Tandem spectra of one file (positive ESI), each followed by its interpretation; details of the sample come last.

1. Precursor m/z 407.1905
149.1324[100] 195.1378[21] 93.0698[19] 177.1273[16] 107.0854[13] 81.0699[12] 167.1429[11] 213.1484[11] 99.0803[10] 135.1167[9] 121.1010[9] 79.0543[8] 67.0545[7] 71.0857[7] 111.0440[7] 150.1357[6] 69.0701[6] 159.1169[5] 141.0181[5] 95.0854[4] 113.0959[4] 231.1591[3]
The ion is C18H31O10+. Estimated probability 0.99. RT 3.3 min.

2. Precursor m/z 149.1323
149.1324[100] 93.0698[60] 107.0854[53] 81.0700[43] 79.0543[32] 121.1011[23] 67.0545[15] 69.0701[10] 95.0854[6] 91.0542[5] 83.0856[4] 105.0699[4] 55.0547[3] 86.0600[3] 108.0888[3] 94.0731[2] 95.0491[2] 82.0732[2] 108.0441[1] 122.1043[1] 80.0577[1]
The ion is C11H17+. Estimated probability 1.00. RT 3.3 min.

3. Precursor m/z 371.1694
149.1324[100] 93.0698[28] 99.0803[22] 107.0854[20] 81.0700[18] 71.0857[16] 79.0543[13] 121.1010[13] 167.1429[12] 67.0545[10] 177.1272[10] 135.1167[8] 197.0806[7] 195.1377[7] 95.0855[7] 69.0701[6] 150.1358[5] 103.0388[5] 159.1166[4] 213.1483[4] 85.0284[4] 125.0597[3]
The ion is C18H27O8+. This ion alone may not settle the call. Estimated probability 0.96. RT 3.3 min.

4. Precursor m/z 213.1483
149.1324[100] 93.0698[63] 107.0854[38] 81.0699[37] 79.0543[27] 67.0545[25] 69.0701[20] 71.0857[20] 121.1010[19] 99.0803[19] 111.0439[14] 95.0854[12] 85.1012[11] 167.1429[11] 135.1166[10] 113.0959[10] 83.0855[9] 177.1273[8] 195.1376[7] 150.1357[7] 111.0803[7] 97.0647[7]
The ion is C12H21O3+. Estimated probability 1.00. RT 3.3 min.

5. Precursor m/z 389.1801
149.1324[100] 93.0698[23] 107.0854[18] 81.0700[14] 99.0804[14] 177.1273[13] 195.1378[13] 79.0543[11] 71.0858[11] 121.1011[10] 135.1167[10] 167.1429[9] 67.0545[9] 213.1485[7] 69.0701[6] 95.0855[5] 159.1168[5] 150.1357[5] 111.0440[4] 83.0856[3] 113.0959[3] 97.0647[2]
The ion is C18H29O9+. Estimated probability 0.99. RT 3.3 min.

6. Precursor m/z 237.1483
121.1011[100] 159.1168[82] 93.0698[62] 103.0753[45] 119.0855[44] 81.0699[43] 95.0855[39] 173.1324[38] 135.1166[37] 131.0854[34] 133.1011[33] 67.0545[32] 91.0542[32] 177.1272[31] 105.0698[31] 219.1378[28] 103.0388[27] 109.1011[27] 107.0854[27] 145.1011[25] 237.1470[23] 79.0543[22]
Ion C14H21O3+, likely [M+H]+ of C14H20O3; structure open. Estimated probability 0.84. RT 3.3 min.

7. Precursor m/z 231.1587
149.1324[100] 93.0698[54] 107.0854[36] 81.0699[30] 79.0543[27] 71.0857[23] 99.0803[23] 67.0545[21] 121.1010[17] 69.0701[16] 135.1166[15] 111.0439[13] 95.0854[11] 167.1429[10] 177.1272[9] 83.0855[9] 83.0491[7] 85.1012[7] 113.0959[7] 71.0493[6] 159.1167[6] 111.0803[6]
The ion is C12H23O4+. Class: Fatty Acyls. Estimated probability 1.00. RT 3.3 min.

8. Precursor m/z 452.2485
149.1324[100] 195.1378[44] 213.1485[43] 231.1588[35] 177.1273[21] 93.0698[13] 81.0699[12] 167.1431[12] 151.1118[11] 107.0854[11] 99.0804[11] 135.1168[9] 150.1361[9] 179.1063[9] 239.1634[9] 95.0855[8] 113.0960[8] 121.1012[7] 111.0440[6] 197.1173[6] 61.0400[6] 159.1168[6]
Ion C20H38NO10+, likely [M+NH4]+ of C20H34O10; structure open. Estimated probability 0.98. RT 3.3 min.

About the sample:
Organism or sample type: Homo sapiens
Mass spectrometer: Q Exactive
Preparation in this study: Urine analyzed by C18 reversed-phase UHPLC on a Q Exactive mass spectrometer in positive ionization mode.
Material: urine
Method: C18 RP-UHPLC positive mode, Q Exactive
Clinical group: type 1 diabetes
Data set: SEED Grants - - Urine
Keywords: GNPS, Urine, SEED Grants, Metabolomics
Repository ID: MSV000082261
